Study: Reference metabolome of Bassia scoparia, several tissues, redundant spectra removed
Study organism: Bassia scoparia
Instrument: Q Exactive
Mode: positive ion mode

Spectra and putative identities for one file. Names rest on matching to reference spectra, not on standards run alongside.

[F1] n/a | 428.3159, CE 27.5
strong (>30%): 120.0812 [C8H10N+] 166.0865 [C9H12NO2+]
medium (5-30%): 67.0551 [C5H7+] 103.0548 [C8H7+]
weak (<5%): 81.0707 [C6H9+] 93.0705 [C7H9+] 95.0862 [C7H11+]
Result: FA 18:2 amide of phenylalanine, C27H41NO3, [M+H]+ (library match). Class: N-acyl amide.

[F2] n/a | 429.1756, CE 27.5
strong (>30%): 93.0704 [C7H9+] 107.0859 [C8H11+] 121.0651 [C8H9O+] 121.1014 [C9H13+] 145.1012 [C11H13+] 163.1118 [C11H15O+] 181.1223 [C11H17O2+]
medium (5-30%): 53.0395 [C4H5+] 69.0343 [C4H5O+] 79.0549 [C6H7+] 81.0705 [C6H9+] 85.0291 [C4H5O2+] 87.0082 [C3H3O3+] 91.0548 [C7H7+] 105.0703 [C8H9+] 109.0288 [C6H5O2+] 127.0392 [C6H7O3+] 135.1169 [C10H15+]
Result: Likely formula C20H28O10 ([M+H]+, ion C20H29O10+).

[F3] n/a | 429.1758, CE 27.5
strong (>30%): 85.0291 [C4H5O2+] 127.0391 [C6H7O3+] 163.1118 [C11H15O+]
medium (5-30%): 69.0343 [C4H5O+] 81.0342 [C5H5O+] 87.0083 [C3H3O3+] 95.0497 [C6H7O+] 97.0289 [C5H5O2+] 99.0445 [C5H7O2+] 105.0187 [C3H5O4+] 107.0858 [C8H11+] 109.0288 [C6H5O2+] 121.1015 [C9H13+] 145.0496 [C6H9O4+] 145.1012 [C11H13+] 159.0290 [C6H7O5+] 223.1332 [C13H19O3+] 231.0500 [C9H11O7+]
Result: Likely formula C20H28O10 ([M+H]+, ion C20H29O10+).

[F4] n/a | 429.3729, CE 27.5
strong (>30%): 165.0912 [C10H13O2+] 429.3730 [C29H49O2+ precursor]
medium (5-30%): 57.0708 [C4H9+] 71.0864 [C5H11+] 81.0705 [C6H9+] 85.1018 [C6H13+] 95.0860 [C7H11+] 107.0861 [C8H11+] 109.1017 [C8H13+] 135.0805 [C9H11O+] 137.0961 [C9H13O+] 149.0964 [C10H13O+] 163.1119 [C11H15O+] 175.1116 [C12H15O+] 177.0911 [C11H13O2+] 191.1070 [C12H15O2+] 205.1225 [C13H17O2+] 219.1381 [C14H19O2+]
Result: The ion is C29H49O2+. Class: Prenol lipids.
Candidates, with the chance of each: 0.12 Cc1c(C)c2c(c(C)c1O)C=CC(C)(CCCC(C)CCCC(C)CCCC(C)C)O2 as [M+H]+; 0.09 Tocopherylquinone, CC1=C(C)C(=O)C(CCC(C)(O)CCCC(C)CCCC(C)CCCC(C)C)=C(C)C1=O as [M+H-H2O]+; 0.04 Cc1c(C)c2c(c(C)c1O)CCC(C)(CCCC(C)CCCC(C)CCCC(C)(C)O)O2 as [M+H-H2O]+; 0.03 13-hydroxy-alpha-tocopherol, Cc1c(C)c2c(c(C)c1O)CCC(C)(CCCC(C)CCCC(C)CCCC(C)CO)O2 as [M+H-H2O]+; 0.72 something else

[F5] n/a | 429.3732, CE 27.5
strong (>30%): 429.3730 [C29H49O2+ precursor]
medium (5-30%): 55.0551 [C4H7+] 57.0709 [C4H9+] 69.0707 [C5H9+] 71.0863 [C5H11+] 81.0706 [C6H9+] 93.0704 [C7H9+] 95.0862 [C7H11+] 105.0705 [C8H9+] 107.0860 [C8H11+] 109.1016 [C8H13+] 121.1017 [C9H13+] 133.1015 [C10H13+] 149.0958 [C10H13O+] 159.1170 [C12H15+] 165.0913 [C10H13O2+] 175.1120 [C12H15O+] 411.3622 [C29H47O+]
Result: Likely formula C29H48O2 ([M+H]+, ion C29H49O2+). Class: Steroids and steroid derivatives.
Candidates for C29H48O2 [M+H]+, with the chance of each: 0.46 CCC(CCC(C)C1CCC2C3C(=O)C=C4CC(O)CCC4(C)C3CCC12C)C(C)C; 0.08 Stigmastane-3,6-dione, CCC(CCC(C)C1CCC2C3CC(=O)C4CC(=O)CCC4(C)C3CCC12C)C(C)C; 0.04 CCC(CCC(C)C1CCC2C3C(C=O)=C4CC(O)CCC4(C)C3CCC12C)C(C)C; 0.03 CCC(CCC(C)C1CCC2C3C(=O)C(=O)C4CCCCC4(C)C3CCC12C)C(C)C; 0.39 something else

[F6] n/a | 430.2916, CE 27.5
strong (>30%): 72.0816 [C4H10N+] 86.0971 [C5H12N+] 172.1332 [C9H18NO2+] 186.1491 [C10H20NO2+] 385.2697 [C20H37N2O5+]
medium (5-30%): 55.0551 [C4H7+] 69.0707 [C5H9+] 152.0706 [C8H10NO2+] 200.1281 [C10H18NO3+] 214.1439 [C11H20NO3+] 300.1803 [C15H26NO5+] 314.1967 [C16H28NO5+] 413.2621
weak (<5%): 67.0551 [C5H7+]
Result: Likely formula C21H36N2O6 ([M+NH4]+, ion C21H40N3O6+). Class: Peptidomimetics.
Candidates for C21H36N2O6 [M+NH4]+, with the chance of each: 0.12 CCC(C)C1NC(=O)C(C(C)C)OC(=O)C(C(C)C)NC(=O)C(C(C)C)OC1=O (in silico); 0.06 CC(C)CC1NC(=O)C(C(C)C)OC(=O)C(C(C)C)NC(=O)C(C(C)C)OC1=O (in silico); 0.82 something else

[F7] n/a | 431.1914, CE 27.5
strong (>30%): 107.0860 [C8H11+] 135.0806 [C9H11O+] 135.1169 [C10H15+] 163.1118 [C11H15O+]
medium (5-30%): 69.0344 [C4H5O+] 79.0549 [C6H7+] 85.0289 [C4H5O2+] 91.0547 [C7H7+] 93.0704 [C7H9+] 95.0135 [C5H3O2+] 105.0703 [C8H9+] 121.0652 [C8H9O+] 121.1016 [C9H13+] 141.0184 [C6H5O4+] 145.1014 [C11H13+] 181.1224 [C11H17O2+] 255.1591 [C14H23O4+] 269.0714
Result: Likely formula C20H30O10 ([M+H]+, ion C20H31O10+).

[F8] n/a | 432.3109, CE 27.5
strong (>30%): 107.0496 [C7H7O+] 152.0707 [C8H10NO2+]
medium (5-30%): 79.0549 [C6H7+] 106.0655 [C7H8N+] 134.0601 [C8H8NO+] 135.0442 [C8H7O2+]
weak (<5%): 109.0288 [C6H5O2+]
Result: The ion is C26H42NO4+. Class: Phenols.
